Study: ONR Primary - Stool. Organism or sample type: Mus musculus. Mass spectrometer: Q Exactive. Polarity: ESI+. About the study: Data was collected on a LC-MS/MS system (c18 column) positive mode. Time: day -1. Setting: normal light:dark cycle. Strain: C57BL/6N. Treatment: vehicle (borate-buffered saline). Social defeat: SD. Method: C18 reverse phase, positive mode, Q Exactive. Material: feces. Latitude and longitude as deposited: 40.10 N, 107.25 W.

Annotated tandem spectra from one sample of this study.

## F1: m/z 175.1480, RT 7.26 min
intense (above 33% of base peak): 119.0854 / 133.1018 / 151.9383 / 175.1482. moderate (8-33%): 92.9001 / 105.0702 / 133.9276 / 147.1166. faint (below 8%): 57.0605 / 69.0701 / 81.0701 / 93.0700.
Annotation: Fragments: 147.1166 C11H15+, 133.1018 C10H13+, 119.0854 C9H11+, 105.0702 C8H9+. The ion is C13H19+.

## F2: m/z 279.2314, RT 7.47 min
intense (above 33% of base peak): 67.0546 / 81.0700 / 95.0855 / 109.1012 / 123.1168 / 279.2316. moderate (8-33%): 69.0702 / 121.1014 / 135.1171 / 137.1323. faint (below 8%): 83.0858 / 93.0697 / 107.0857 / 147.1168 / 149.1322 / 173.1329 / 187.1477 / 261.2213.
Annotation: The ion is C18H31O2+. Class: Fatty Acyls.

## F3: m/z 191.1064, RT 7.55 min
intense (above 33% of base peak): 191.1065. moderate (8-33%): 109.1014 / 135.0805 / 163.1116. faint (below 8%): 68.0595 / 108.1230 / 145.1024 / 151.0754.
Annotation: Assigned ions: 163.1116 C11H15O+, 135.0805 C9H11O+. The ion is C12H15O2+.
Possible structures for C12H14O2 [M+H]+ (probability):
0.13 3,6,8-trimethyl-3,4-dihydrochromen-2-one, Cc1cc(C)c2c(c1)CC(C)C(=O)O2
0.06 3,4,7-trimethyl-3,4-dihydrochromen-2-one, Cc1ccc2c(c1)OC(=O)C(C)C2C
0.05 7-hydroxy-5,8-dimethyl-3,4-dihydro-2H-naphthalen-1-one, Cc1cc(O)c(C)c2c1CCCC2=O
0.04 5-hydroxy-6,8-dimethyl-3,4-dihydro-2H-naphthalen-1-one, Cc1cc(C)c2c(c1O)CCCC2=O
0.72 none of these

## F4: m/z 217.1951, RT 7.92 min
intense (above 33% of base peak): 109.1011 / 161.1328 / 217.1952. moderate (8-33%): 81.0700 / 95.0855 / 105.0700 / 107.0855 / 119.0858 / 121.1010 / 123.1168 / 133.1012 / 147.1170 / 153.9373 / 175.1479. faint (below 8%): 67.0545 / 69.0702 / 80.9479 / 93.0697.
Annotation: The ion is C16H25+.

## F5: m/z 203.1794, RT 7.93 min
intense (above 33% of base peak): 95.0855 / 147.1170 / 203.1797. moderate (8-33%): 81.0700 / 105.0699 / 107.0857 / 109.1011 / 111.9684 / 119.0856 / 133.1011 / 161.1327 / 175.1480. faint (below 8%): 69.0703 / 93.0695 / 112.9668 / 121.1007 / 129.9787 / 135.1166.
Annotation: The ion is C15H23+.

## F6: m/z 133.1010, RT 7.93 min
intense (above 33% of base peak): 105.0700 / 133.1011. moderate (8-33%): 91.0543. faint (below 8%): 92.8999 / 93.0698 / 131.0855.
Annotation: The ion is C10H13+.

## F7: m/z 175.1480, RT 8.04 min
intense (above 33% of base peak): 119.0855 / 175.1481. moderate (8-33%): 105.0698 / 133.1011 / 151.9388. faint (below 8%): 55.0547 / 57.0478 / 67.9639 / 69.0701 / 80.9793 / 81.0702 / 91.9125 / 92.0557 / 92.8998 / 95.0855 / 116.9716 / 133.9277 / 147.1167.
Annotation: Fragment formulas: 133.1011 C10H13+, 119.0855 C9H11+. The ion is C13H19+.

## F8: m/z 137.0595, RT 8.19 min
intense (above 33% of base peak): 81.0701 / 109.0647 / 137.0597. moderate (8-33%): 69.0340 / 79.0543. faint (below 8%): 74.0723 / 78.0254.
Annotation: Fragment formulas: 109.0647 C7H9O+, 81.0701 C6H9+, 79.0543 C6H7+, 69.0340 C4H5O+. The ion is C8H9O2+.

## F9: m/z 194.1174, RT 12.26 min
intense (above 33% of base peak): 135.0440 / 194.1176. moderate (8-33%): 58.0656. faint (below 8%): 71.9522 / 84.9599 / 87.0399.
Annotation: Assigned ions: 135.0440 C8H7O2+, 58.0656 C3H8N+. Likely formula C11H15NO2 ([M+H]+, ion C11H16NO2+).
Possible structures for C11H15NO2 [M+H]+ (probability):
0.22 1,3-Benzodioxolylbutanamine, CCC(N)Cc1ccc2c(c1)OCO2
0.05 3-[[ethyl(methyl)amino]methyl]benzoic acid, CCN(C)Cc1cccc(C(=O)O)c1
0.73 none of these
